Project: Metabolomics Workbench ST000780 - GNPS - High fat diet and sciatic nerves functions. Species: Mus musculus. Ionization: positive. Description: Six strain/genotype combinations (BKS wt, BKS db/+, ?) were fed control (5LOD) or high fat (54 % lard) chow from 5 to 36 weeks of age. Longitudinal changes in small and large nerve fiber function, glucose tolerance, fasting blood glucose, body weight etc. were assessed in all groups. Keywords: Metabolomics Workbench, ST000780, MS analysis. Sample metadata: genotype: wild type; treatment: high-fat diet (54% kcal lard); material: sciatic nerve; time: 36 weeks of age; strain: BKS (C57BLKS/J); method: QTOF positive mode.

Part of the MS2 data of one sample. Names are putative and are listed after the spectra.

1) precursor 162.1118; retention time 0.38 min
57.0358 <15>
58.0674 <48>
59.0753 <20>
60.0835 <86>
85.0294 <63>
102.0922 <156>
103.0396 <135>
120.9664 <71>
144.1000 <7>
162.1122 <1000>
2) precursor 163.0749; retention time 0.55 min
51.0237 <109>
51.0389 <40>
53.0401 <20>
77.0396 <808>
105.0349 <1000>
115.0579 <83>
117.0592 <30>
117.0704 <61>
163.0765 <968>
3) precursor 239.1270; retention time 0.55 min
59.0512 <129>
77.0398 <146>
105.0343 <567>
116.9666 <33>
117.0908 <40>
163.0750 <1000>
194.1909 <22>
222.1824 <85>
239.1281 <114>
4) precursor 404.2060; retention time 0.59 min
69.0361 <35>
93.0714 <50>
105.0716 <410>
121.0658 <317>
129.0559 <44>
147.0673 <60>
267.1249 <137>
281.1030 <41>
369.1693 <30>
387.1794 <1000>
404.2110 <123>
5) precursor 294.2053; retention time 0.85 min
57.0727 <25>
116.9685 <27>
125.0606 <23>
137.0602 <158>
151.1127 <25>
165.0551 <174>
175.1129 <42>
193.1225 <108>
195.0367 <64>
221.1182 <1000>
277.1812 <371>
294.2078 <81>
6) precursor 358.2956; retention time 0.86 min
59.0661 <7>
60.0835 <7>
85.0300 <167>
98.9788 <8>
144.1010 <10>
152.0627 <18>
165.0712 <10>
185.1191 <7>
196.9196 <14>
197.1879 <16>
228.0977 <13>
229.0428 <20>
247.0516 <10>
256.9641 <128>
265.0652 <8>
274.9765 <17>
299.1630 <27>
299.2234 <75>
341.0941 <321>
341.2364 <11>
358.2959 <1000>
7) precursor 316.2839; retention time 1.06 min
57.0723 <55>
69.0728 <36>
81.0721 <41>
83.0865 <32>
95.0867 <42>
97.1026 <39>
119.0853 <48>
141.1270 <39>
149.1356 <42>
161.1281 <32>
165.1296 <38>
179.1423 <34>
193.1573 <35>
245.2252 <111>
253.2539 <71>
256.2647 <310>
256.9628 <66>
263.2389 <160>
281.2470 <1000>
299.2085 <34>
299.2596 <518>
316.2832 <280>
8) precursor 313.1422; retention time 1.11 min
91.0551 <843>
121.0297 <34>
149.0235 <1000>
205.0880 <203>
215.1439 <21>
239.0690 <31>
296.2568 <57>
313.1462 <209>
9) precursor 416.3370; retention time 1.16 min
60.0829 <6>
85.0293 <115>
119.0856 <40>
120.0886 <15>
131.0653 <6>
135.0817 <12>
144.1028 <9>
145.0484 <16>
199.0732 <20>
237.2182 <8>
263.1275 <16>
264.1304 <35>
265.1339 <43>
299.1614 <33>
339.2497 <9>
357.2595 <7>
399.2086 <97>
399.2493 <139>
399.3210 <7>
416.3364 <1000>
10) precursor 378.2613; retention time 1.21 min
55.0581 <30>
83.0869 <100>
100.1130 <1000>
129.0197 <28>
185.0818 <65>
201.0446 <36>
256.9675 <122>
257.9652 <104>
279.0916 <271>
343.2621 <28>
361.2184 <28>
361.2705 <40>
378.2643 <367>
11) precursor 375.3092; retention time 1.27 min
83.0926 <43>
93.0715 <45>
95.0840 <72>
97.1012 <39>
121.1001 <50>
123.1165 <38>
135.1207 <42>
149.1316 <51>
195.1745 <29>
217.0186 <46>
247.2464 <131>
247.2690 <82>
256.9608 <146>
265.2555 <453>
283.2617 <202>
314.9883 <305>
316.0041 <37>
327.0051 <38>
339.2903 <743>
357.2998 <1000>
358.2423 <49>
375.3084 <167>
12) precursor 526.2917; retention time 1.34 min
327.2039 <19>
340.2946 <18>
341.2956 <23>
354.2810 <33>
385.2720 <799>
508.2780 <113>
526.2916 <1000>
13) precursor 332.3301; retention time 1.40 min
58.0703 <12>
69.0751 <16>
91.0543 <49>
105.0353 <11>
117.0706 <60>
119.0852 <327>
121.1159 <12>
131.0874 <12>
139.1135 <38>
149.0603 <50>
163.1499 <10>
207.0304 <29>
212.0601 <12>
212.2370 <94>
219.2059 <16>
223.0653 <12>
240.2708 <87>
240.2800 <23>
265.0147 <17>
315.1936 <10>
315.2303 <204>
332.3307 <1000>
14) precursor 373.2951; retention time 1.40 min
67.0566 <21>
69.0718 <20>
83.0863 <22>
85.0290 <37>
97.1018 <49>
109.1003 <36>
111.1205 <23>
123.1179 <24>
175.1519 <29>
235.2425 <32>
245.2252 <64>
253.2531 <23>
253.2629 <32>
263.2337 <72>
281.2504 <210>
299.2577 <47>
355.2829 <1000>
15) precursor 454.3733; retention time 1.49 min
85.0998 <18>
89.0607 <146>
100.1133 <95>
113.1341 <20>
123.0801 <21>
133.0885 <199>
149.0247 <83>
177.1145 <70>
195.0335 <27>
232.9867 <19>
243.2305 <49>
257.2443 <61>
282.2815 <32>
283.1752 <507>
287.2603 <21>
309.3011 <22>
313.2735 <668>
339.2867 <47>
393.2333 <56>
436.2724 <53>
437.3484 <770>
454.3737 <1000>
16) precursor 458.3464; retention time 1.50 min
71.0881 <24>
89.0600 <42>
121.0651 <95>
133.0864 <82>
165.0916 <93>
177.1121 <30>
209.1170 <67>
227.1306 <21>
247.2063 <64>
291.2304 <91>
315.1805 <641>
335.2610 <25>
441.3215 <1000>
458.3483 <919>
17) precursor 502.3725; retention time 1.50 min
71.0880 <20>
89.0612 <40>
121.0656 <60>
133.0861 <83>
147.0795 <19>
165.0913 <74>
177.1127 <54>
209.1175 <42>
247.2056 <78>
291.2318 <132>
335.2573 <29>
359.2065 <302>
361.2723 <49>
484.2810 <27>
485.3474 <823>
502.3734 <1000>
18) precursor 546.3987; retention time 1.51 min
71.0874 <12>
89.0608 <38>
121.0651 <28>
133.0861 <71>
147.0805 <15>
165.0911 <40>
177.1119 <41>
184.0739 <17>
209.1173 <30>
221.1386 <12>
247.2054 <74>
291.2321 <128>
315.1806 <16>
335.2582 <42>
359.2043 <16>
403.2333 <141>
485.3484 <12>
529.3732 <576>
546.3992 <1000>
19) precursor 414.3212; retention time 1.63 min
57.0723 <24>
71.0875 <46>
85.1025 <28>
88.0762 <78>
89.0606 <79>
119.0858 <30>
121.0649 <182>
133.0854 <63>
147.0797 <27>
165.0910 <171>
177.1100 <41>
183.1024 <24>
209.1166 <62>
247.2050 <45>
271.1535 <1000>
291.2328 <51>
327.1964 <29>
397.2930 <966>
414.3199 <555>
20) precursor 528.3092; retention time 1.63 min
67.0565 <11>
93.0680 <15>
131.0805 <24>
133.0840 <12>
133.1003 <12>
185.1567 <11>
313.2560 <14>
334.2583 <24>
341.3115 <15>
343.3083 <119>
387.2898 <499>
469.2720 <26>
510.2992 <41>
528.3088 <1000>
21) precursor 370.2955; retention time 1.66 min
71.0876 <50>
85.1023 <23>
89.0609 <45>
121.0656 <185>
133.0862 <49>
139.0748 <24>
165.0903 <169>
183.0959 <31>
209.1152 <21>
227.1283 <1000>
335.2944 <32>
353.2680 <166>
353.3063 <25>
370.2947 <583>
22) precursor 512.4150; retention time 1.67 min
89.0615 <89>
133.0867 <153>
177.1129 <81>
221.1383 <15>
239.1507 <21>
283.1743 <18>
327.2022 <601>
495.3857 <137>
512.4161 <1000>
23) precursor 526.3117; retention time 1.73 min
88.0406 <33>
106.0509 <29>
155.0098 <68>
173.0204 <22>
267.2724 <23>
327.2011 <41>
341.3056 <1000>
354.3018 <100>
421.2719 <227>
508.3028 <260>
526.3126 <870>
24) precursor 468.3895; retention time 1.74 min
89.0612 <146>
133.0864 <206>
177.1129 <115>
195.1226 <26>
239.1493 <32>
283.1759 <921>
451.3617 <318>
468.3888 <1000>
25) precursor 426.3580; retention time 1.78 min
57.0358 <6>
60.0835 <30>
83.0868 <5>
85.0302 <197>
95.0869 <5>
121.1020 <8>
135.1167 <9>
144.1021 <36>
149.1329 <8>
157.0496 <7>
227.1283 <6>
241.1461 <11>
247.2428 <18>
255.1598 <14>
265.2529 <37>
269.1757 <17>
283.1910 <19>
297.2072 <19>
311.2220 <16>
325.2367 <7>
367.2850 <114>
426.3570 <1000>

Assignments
1 (162.1118): Ion formula C7H16NO3+; adduct and structure open.
Fragment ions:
85.0294 = C4H5O2+ (C3H11NO lost)
102.0922 = C5H12NO+ (C2H4O2 lost)
103.0396 = C4H7O3+ (C3H9N lost)
162.1122 = C7H16NO3+ (precursor)
2 (163.0749): Ion formula C10H11O2+; adduct and structure open.
Fragment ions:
51.0237 = C4H3+ (C6H8O2 lost)
77.0396 = C6H5+ (C4H6O2 lost)
105.0349 = C7H5O+ (C3H6O lost)
117.0704 = C9H9+ (CH2O2 lost)
163.0765 = C10H11O2+ (precursor)
3 (239.1270): C13H19O4+; most likely C13H18O4 as [M+H]+. No structure assigned. Likely class: Benzene and substituted derivatives.
Ranked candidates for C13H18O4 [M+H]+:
1-(2-hydroxypropoxy)propan-2-yl benzoate, CC(O)COCC(C)OC(=O)c1ccccc1 30%
3-(3-hydroxypropoxy)propyl benzoate, O=C(OCCCOCCCO)c1ccccc1 12%
2-(2-hydroxypropoxy)propyl benzoate, CC(O)COC(C)COC(=O)c1ccccc1 6%
1-(1-hydroxypropan-2-yloxy)propan-2-yl benzoate, CC(CO)OCC(C)OC(=O)c1ccccc1 6%
2-(1-hydroxypropan-2-yloxy)propyl benzoate, CC(CO)OC(C)COC(=O)c1ccccc1 3%
not listed 43%
Fragment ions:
77.0398 = C6H5+ (C7H14O4 lost)
105.0343 = C7H5O+ (C6H14O3 lost)
163.0750 = C10H11O2+ (C3H8O2 lost)
239.1281 = C13H19O4+ (precursor)
4 (404.2060): C22H30NO6+; most likely C22H26O6 as [M+NH4]+. No structure assigned.
Ranked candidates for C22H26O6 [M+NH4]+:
Cc1ccc(C2OC3COC(c4ccc(C)cc4)OC3C(C(O)CO)O2)cc1 47%
Cc1cccc(C2OC3COC(c4cccc(C)c4)OC3C(C(O)CO)O2)c1 6%
Cc1ccccc1C1OC2COC(c3ccccc3C)OC2C(C(O)CO)O1 5%
Cc1ccc(C2OCC(C3OC(c4ccc(C)cc4)OC3C(O)CO)O2)cc1 4%
not listed 38%
Fragment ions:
121.0658 = C8H9O+
129.0559 = C6H9O3+
267.1249 = C14H19O5+ (C8H11NO lost)
281.1030 = C14H17O6+ (C8H13N lost)
387.1794 = C22H27O6+ (NH3 lost)
404.2110 = C22H30NO6+ (precursor)
5 (294.2053): Ion formula C17H28NO3+; adduct and structure open.
Fragment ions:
137.0602 = C8H9O2+ (C9H19NO lost)
165.0551 = C9H9O3+ (C8H19N lost)
175.1129 = C12H15O+ (C5H13NO2 lost)
193.1225 = C12H17O2+ (C5H11NO lost)
221.1182 = C13H17O3+ (C4H11N lost)
277.1812 = C17H25O3+ (NH3 lost)
294.2078 = C17H28NO3+ (precursor)
6 (358.2956): Fragments are those of a acylcarnitine. Mass fits CAR 13:0, C20H39NO4, as [M+H]+. Branching and the place of the chain on the backbone are not determined.
Fragment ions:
299.2234 = C17H31O4+ (C3H9N lost)
358.2959 = C20H40NO4+ (precursor)
7 (316.2839): Ion formula C18H38NO3+; adduct and structure open. Likely class: Fatty Acyls.
Fragment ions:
95.0867 = C7H11+
119.0853 = C9H11+ (C9H27NO3 lost)
245.2252 = C18H29+ (H9NO3 lost)
253.2539 = C17H33O+ (CH5NO2 lost)
256.2647 = C16H34NO+ (C2H4O2 lost)
263.2389 = C18H31O+ (2 H2O + NH3 lost)
281.2470 = C18H33O2+ (H2O + NH3 lost)
299.2596 = C18H35O3+ (NH3 lost)
316.2832 = C18H38NO3+ (precursor)
8 (313.1422): Ion formula C19H21O4+; adduct and structure open. Likely class: Benzene and substituted derivatives.
Fragment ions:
91.0551 = C7H7+
149.0235 = C8H5O3+ (C11H16O lost)
205.0880 = C12H13O3+ (C7H8O lost)
313.1462 = C19H21O4+ (precursor)
9 (416.3370): Lipid: CAR 16:0;O (C23H45NO5, [M+H]+). Only the carbons, unsaturation and extra oxygens of the chain are known.
Fragment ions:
85.0293 = C4H5O2+
119.0856 = C9H11+
135.0817 = C9H11O+
144.1028 = C7H14NO2+
416.3364 = C23H46NO5+ (precursor)
10 (378.2613): C22H36NO4+; most likely C22H35NO4 as [M+H]+. No structure assigned. Likely class: Benzene and substituted derivatives.
Fragment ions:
83.0869 = C6H11+
100.1130 = C6H14N+
185.0818 = C9H13O4+ (C13H23N lost)
378.2643 = C22H36NO4+ (precursor)
11 (375.3092): Ion formula C21H43O5+; adduct and structure open. This ion alone may not settle the call.
Fragment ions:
149.1316 = C11H17+
283.2617 = C18H35O2+ (C3H8O3 lost)
339.2903 = C21H39O3+ (2 H2O lost)
357.2998 = C21H41O4+ (H2O lost)
375.3084 = C21H43O5+ (precursor)
12 (526.2917): LPE 22:6, C27H44NO7P, [M+H]+; lysophosphatidylethanolamine by its class-specific fragments. Double-bond position and branching are not determined.
Fragment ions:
354.2810 = C24H36NO+ (C3H9O6P lost)
526.2916 = C27H45NO7P+ (precursor)
13 (332.3301): Ion formula C23H42N+; adduct and structure open.
Fragment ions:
91.0543 = C7H7+
117.0706 = C9H9+
119.0852 = C9H11+
212.2370 = C14H30N+ (C9H12 lost)
240.2708 = C16H34N+ (C7H8 lost)
332.3307 = C23H42N+ (precursor)
14 (373.2951): Ion formula C21H41O5+; adduct and structure open. Likely class: Glycerolipids.
Fragment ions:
97.1018 = C7H13+
245.2252 = C18H29+ (C3H12O5 lost)
281.2504 = C18H33O2+ (C3H8O3 lost)
299.2577 = C18H35O3+ (C3H6O2 lost)
355.2829 = C21H39O4+ (H2O lost)
15 (454.3733): Ion formula C23H52NO7+; adduct and structure open. Likely class: Organooxygen compounds.
Fragment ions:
89.0607 = C4H9O2+
283.1752 = C12H27O7+ (C11H25N lost)
437.3484 = C23H49O7+ (NH3 lost)
454.3737 = C23H52NO7+ (precursor)
16 (458.3464): C25H48NO6+; most likely C25H44O6 as [M+NH4]+. No structure assigned. Likely class: Benzene and substituted derivatives.
Ranked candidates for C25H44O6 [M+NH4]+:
CCCCCCC(C)(C)c1ccc(OCCOCCOCCOCCOCCO)cc1 50%
CCCCCCCCCc1ccc(OCCOCCOCCOCCOCCO)cc1 6%
CCC(C)CCC(CC)c1ccc(OCCOCCOCCOCCOCCO)cc1 4%
CCCCCC(C)(CC)c1ccc(OCCOCCOCCOCCOCCO)cc1 4%
not listed 36%
Fragment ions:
121.0651 = C8H9O+
165.0916 = C10H13O2+
209.1170 = C12H17O3+
247.2063 = C17H27O+
315.1805 = C16H27O6+ (C9H21N lost)
441.3215 = C25H45O6+ (NH3 lost)
458.3483 = C25H48NO6+ (precursor)
17 (502.3725): C27H52NO7+; most likely C27H48O7 as [M+NH4]+. No structure assigned. Likely class: Benzene and substituted derivatives.
Ranked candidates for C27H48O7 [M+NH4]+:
CCCCCCC(C)(C)c1ccc(OCCOCCOCCOCCOCCOCCO)cc1 13%
CCCCCCCCCc1ccc(OCCOCCOCCOCCOCCOCCO)cc1 12%
not listed 75%
Fragment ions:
121.0656 = C8H9O+
165.0913 = C10H13O2+
209.1175 = C12H17O3+
247.2056 = C17H27O+
359.2065 = C18H31O7+ (C9H21N lost)
485.3474 = C27H49O7+ (NH3 lost)
502.3734 = C27H52NO7+ (precursor)
18 (546.3987): C29H56NO8+; most likely C29H52O8 as [M+NH4]+. No structure assigned. Likely class: Benzene and substituted derivatives.
Ranked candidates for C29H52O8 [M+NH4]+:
CCCCCCC(C)(C)c1ccc(OCCOCCOCCOCCOCCOCCOCCO)cc1 31%
CCCCCCCCCc1ccc(OCCOCCOCCOCCOCCOCCOCCO)cc1 15%
CCC(C)CCC(CC)c1ccc(OCCOCCOCCOCCOCCOCCOCCO)cc1 5%
CC(C)CCCCCCc1ccc(OCCOCCOCCOCCOCCOCCOCCO)cc1 4%
not listed 45%
Fragment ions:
121.0651 = C8H9O+
165.0911 = C10H13O2+
209.1173 = C12H17O3+
247.2054 = C17H27O+
291.2321 = C19H31O2+
403.2333 = C20H35O8+ (C9H21N lost)
529.3732 = C29H53O8+ (NH3 lost)
546.3992 = C29H56NO8+ (precursor)
19 (414.3212): Ion formula C23H44NO5+; adduct and structure open.
Fragment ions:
121.0649 = C8H9O+
165.0910 = C10H13O2+
209.1166 = C12H17O3+
271.1535 = C14H23O5+ (C9H21N lost)
397.2930 = C23H41O5+ (NH3 lost)
414.3199 = C23H44NO5+ (precursor)
20 (528.3092): Fragments are those of a lysophosphatidylethanolamine. Mass fits LPE 22:5, C27H46NO7P, as [M+H]+. Double-bond position and branching are not determined.
Fragment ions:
387.2898 = C25H39O3+ (C2H8NO4P lost)
469.2720 = C25H42O6P+ (C2H5NO lost)
510.2992 = C27H45NO6P+ (H2O lost)
528.3088 = C27H47NO7P+ (precursor)
21 (370.2955): C21H40NO4+; most likely C21H36O4 as [M+NH4]+. No structure assigned.
Ranked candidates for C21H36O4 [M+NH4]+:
CCCCCCC(C)(C)c1ccc(OCCOCCOCCO)cc1 43%
2-[2-[2-(4-nonylphenoxy)ethoxy]ethoxy]ethanol, CCCCCCCCCc1ccc(OCCOCCOCCO)cc1 3%
not listed 54%
Fragment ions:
121.0656 = C8H9O+
165.0903 = C10H13O2+
227.1283 = C12H19O4+ (C9H21N lost)
353.2680 = C21H37O4+ (NH3 lost)
370.2947 = C21H40NO4+ (precursor)
22 (512.4150): C26H58NO8+; most likely C26H54O8 as [M+NH4]+. No structure assigned. Likely class: Organooxygen compounds.
Ranked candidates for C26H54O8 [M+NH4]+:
Dodecylheptaglycol, CCCCCCCCCCCCOCCOCCOCCOCCOCCOCCOCCO 18%
CCCCCCCCCCC(C)OCCOCCOCCOCCOCCOCCOCCO (in silico) 7%
CCCCCCCC(CCCC)OCCOCCOCCOCCOCCOCCOCCO 6%
not listed 69%
Fragment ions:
133.0867 = C6H13O3+
177.1129 = C8H17O4+
327.2022 = C14H31O8+ (C12H27N lost)
512.4161 = C26H58NO8+ (precursor)
23 (526.3117): [M+H]+ of C24H48NO9P. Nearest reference: LPS 18:0; the fit is partial. Class: lysophosphatidylserine.
Fragment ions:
106.0509 = C3H8NO3+
155.0098 = C3H8O5P+
173.0204 = C3H10O6P+
341.3056 = C21H41O3+ (C3H8NO6P lost)
354.3018 = C21H40NO3+ (C3H9O6P lost)
421.2719 = C21H42O6P+ (C3H7NO3 lost)
526.3126 = C24H49NO9P+ (precursor)
24 (468.3895): C24H54NO7+; most likely C24H50O7 as [M+NH4]+. No structure assigned. Likely class: Organooxygen compounds.
Ranked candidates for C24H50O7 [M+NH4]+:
Hexaethylene glycol monododecyl ether, CCCCCCCCCCCCOCCOCCOCCOCCOCCOCCO 45%
CCCCCCCCCCC(C)OCCOCCOCCOCCOCCOCCO (in silico) 4%
CCCCCCCC(CCCC)OCCOCCOCCOCCOCCOCCO 3%
not listed 48%
Fragment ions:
283.1759 = C12H27O7+ (C12H27N lost)
451.3617 = C24H51O7+ (NH3 lost)
468.3888 = C24H54NO7+ (precursor)
25 (426.3580): [M+H]+ of CAR 18:1, C25H47NO4; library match, given at the level the spectrum supports. The chain is known only by its carbons and double bonds. Compound class: acylcarnitine.
Fragment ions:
83.0868 = C6H11+
95.0869 = C7H11+
121.1020 = C9H13+
135.1167 = C10H15+
144.1021 = C7H14NO2+
157.0496 = C7H9O4+
247.2428 = C18H31+ (C7H17NO4 lost)
255.1598 = C14H23O4+ (C11H25N lost)
265.2529 = C18H33O+ (C7H15NO3 lost)
269.1757 = C15H25O4+ (C10H23N lost)
283.1910 = C16H27O4+ (C9H21N lost)
297.2072 = C17H29O4+ (C8H19N lost)
311.2220 = C18H31O4+ (C7H17N lost)
367.2850 = C22H39O4+ (C3H9N lost)
426.3570 = C25H48NO4+ (precursor)
